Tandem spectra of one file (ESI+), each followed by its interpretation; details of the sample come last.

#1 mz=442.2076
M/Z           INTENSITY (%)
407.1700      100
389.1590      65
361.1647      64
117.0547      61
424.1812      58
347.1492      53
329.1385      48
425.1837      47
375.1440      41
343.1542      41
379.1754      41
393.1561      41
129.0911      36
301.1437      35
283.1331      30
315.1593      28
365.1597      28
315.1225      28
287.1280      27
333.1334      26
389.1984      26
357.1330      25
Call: C21H32NO9+; most likely C21H28O9 as [M+NH4]+. No structure assigned. Estimated probability 0.97. tR 362 s.
Peak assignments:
  117.0547 C5H9O3+
  129.0911 C7H13O2+
  283.1331 C18H19O3+ loss of C3H13NO6
  301.1437 C18H21O4+ loss of C3H11NO5
  315.1225 C18H19O5+ loss of C3H13NO4
  315.1593 C19H23O4+ loss of C2H9NO5
  329.1385 C19H21O5+ loss of C2H11NO4
  333.1334 C18H21O6+ loss of C3H11NO3
  343.1542 C20H23O5+ loss of CH9NO4
  347.1492 C19H23O6+ loss of C2H9NO3
  357.1330 C20H21O6+ loss of CH11NO3
  361.1647 C20H25O6+ loss of CH7NO3
  365.1597 C19H25O7+ loss of C2H7NO2
  375.1440 C20H23O7+ loss of CH9NO2
  379.1754 C20H27O7+ loss of CH5NO2
  389.1590 C21H25O7+ loss of 2 H2O + NH3
  407.1700 C21H27O8+ loss of H2O + NH3

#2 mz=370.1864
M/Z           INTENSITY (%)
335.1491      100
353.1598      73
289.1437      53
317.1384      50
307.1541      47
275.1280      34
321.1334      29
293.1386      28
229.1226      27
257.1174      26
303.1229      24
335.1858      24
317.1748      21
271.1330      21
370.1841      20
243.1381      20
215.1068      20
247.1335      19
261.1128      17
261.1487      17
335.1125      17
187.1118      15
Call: C18H28NO7+; most likely C18H24O7 as [M+NH4]+. No structure assigned. Estimated probability 0.95. tR 363 s.
Peak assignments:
  187.1118 C13H15O+ loss of C5H13NO6
  229.1226 C15H17O2+ loss of C3H11NO5
  243.1381 C16H19O2+ loss of C2H9NO5
  247.1335 C15H19O3+ loss of C3H9NO4
  257.1174 C16H17O3+ loss of C2H11NO4
  261.1128 C15H17O4+ loss of C3H11NO3
  261.1487 C16H21O3+ loss of C2H7NO4
  271.1330 C17H19O3+ loss of CH9NO4
  275.1280 C16H19O4+ loss of C2H9NO3
  289.1437 C17H21O4+ loss of CH7NO3
  293.1386 C16H21O5+ loss of C2H7NO2
  303.1229 C17H19O5+ loss of CH9NO2
  307.1541 C17H23O5+ loss of CH5NO2
  317.1384 C18H21O5+ loss of 2 H2O + NH3
  321.1334 C17H21O6+ loss of CH7NO
  335.1491 C18H23O6+ loss of H2O + NH3
  353.1598 C18H25O7+ loss of NH3
  370.1841 C18H28NO7+ precursor

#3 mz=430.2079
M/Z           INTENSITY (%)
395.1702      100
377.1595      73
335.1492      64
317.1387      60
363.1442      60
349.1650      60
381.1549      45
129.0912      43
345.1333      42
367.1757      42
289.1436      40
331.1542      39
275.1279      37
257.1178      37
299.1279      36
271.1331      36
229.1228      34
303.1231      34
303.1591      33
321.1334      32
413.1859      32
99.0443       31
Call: C20H32NO9+; most likely C20H28O9 as [M+NH4]+. No structure assigned. Estimated probability 0.98. tR 363 s.
Peak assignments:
  99.0443 C5H7O2+
  129.0912 C7H13O2+
  229.1228 C15H17O2+
  271.1331 C17H19O3+ loss of C3H13NO6
  289.1436 C17H21O4+ loss of C3H11NO5
  299.1279 C18H19O4+ loss of C2H13NO5
  303.1231 C17H19O5+ loss of C3H13NO4
  303.1591 C18H23O4+ loss of C2H9NO5
  317.1387 C18H21O5+ loss of C2H11NO4
  321.1334 C17H21O6+ loss of C3H11NO3
  331.1542 C19H23O5+ loss of CH9NO4
  335.1492 C18H23O6+ loss of C2H9NO3
  345.1333 C19H21O6+ loss of CH11NO3
  349.1650 C19H25O6+ loss of CH7NO3
  363.1442 C19H23O7+ loss of CH9NO2
  367.1757 C19H27O7+ loss of CH5NO2
  377.1595 C20H25O7+ loss of 2 H2O + NH3
  381.1549 C19H25O8+ loss of CH7NO
  395.1702 C20H27O8+ loss of H2O + NH3

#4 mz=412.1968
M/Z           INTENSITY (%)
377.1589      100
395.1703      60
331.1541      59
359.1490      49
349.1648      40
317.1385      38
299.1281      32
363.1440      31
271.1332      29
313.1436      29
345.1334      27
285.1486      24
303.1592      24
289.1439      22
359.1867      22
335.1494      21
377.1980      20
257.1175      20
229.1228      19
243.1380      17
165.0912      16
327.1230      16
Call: C20H30NO8+; most likely C20H26O8 as [M+NH4]+. No structure assigned. Estimated probability 0.96. tR 364 s.
Peak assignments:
  165.0912 C10H13O2+
  229.1228 C15H17O2+ loss of C5H13NO6
  243.1380 C16H19O2+ loss of C4H11NO6
  271.1332 C17H19O3+ loss of C3H11NO5
  285.1486 C18H21O3+ loss of C2H9NO5
  289.1439 C17H21O4+ loss of C3H9NO4
  299.1281 C18H19O4+ loss of C2H11NO4
  303.1592 C18H23O4+ loss of C2H7NO4
  313.1436 C19H21O4+ loss of CH9NO4
  317.1385 C18H21O5+ loss of C2H9NO3
  327.1230 C19H19O5+ loss of CH11NO3
  331.1541 C19H23O5+ loss of CH7NO3
  335.1494 C18H23O6+ loss of C2H7NO2
  345.1334 C19H21O6+ loss of CH9NO2
  349.1648 C19H25O6+ loss of CH5NO2
  359.1490 C20H23O6+ loss of 2 H2O + NH3
  363.1440 C19H23O7+ loss of CH7NO
  377.1589 C20H25O7+ loss of H2O + NH3
  395.1703 C20H27O8+ loss of NH3

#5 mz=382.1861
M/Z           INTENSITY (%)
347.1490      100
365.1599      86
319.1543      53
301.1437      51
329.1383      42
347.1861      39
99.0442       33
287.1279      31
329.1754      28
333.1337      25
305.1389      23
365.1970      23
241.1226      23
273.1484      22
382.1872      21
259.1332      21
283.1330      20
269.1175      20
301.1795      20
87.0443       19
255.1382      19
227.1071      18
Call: C19H28NO7+; most likely C19H24O7 as [M+NH4]+. No structure assigned. Estimated probability 0.95. tR 364 s.
Peak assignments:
  87.0443 C4H7O2+
  99.0442 C5H7O2+
  241.1226 C16H17O2+ loss of C3H11NO5
  255.1382 C17H19O2+ loss of C2H9NO5
  259.1332 C16H19O3+ loss of C3H9NO4
  269.1175 C17H17O3+ loss of C2H11NO4
  273.1484 C17H21O3+ loss of C2H7NO4
  283.1330 C18H19O3+ loss of CH9NO4
  287.1279 C17H19O4+ loss of C2H9NO3
  301.1437 C18H21O4+ loss of CH7NO3
  305.1389 C17H21O5+ loss of C2H7NO2
  319.1543 C18H23O5+ loss of CH5NO2
  329.1383 C19H21O5+ loss of 2 H2O + NH3
  333.1337 C18H21O6+ loss of CH7NO
  347.1490 C19H23O6+ loss of H2O + NH3
  365.1599 C19H25O7+ loss of NH3
  382.1872 C19H28NO7+ precursor

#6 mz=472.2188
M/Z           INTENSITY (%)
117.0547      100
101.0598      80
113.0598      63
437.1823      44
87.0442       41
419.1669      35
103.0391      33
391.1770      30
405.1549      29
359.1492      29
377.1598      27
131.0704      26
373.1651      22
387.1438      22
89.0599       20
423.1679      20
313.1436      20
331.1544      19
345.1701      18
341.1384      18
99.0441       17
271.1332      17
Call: C22H34NO10+; most likely C22H30O10 as [M+NH4]+. No structure assigned. Estimated probability 0.92. tR 364 s.
Peak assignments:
  87.0442 C4H7O2+
  89.0599 C4H9O2+
  99.0441 C5H7O2+
  101.0598 C5H9O2+
  103.0391 C4H7O3+
  113.0598 C6H9O2+
  117.0547 C5H9O3+
  131.0704 C6H11O3+
  313.1436 C19H21O4+ loss of C3H13NO6
  331.1544 C19H23O5+ loss of C3H11NO5
  341.1384 C20H21O5+ loss of C2H13NO5
  345.1701 C20H25O5+ loss of C2H9NO5
  359.1492 C20H23O6+ loss of C2H11NO4
  373.1651 C21H25O6+ loss of CH9NO4
  377.1598 C20H25O7+ loss of C2H9NO3
  387.1438 C21H23O7+ loss of CH11NO3
  405.1549 C21H25O8+ loss of CH9NO2
  437.1823 C22H29O9+ loss of H2O + NH3

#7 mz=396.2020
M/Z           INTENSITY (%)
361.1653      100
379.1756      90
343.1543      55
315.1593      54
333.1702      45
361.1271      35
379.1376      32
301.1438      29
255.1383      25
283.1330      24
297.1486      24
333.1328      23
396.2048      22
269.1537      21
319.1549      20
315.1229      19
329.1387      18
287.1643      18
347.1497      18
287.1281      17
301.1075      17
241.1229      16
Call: C20H30NO7+; most likely C20H26O7 as [M+NH4]+. No structure assigned. Estimated probability 0.98. tR 365 s.
Peak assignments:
  255.1383 C17H19O2+ loss of C3H11NO5
  269.1537 C18H21O2+ loss of C2H9NO5
  283.1330 C18H19O3+ loss of C2H11NO4
  287.1281 C17H19O4+ loss of C3H11NO3
  287.1643 C18H23O3+ loss of C2H7NO4
  297.1486 C19H21O3+ loss of CH9NO4
  301.1075 C17H17O5+ loss of C3H13NO2
  301.1438 C18H21O4+ loss of C2H9NO3
  315.1229 C18H19O5+ loss of C2H11NO2
  315.1593 C19H23O4+ loss of CH7NO3
  319.1549 C18H23O5+ loss of C2H7NO2
  329.1387 C19H21O5+ loss of CH9NO2
  333.1328 C18H21O6+ loss of C2H9NO
  333.1702 C19H25O5+ loss of CH5NO2
  343.1543 C20H23O5+ loss of 2 H2O + NH3
  347.1497 C19H23O6+ loss of CH7NO
  361.1653 C20H25O6+ loss of H2O + NH3
  379.1756 C20H27O7+ loss of NH3
  396.2048 C20H30NO7+ precursor

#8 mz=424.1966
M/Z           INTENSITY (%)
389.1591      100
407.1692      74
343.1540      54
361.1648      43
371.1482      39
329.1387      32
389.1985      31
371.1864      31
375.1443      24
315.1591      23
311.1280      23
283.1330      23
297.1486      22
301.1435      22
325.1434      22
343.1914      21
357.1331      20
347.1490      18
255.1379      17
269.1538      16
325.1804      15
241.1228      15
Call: C21H30NO8+; most likely C21H26O8 as [M+NH4]+. No structure assigned. Estimated probability 0.96. tR 366 s.
Peak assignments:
  241.1228 C16H17O2+ loss of C5H13NO6
  255.1379 C17H19O2+ loss of C4H11NO6
  269.1538 C18H21O2+ loss of C3H9NO6
  283.1330 C18H19O3+ loss of C3H11NO5
  297.1486 C19H21O3+ loss of C2H9NO5
  301.1435 C18H21O4+ loss of C3H9NO4
  311.1280 C19H19O4+ loss of C2H11NO4
  315.1591 C19H23O4+ loss of C2H7NO4
  325.1434 C20H21O4+ loss of CH9NO4
  329.1387 C19H21O5+ loss of C2H9NO3
  343.1540 C20H23O5+ loss of CH7NO3
  347.1490 C19H23O6+ loss of C2H7NO2
  357.1331 C20H21O6+ loss of CH9NO2
  361.1648 C20H25O6+ loss of CH5NO2
  371.1482 C21H23O6+ loss of 2 H2O + NH3
  375.1443 C20H23O7+ loss of CH7NO
  389.1591 C21H25O7+ loss of H2O + NH3

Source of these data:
Source given for the study: Ocean Environmental Samples
Acquired on: Q Exactive
Method: Q Exactive
Data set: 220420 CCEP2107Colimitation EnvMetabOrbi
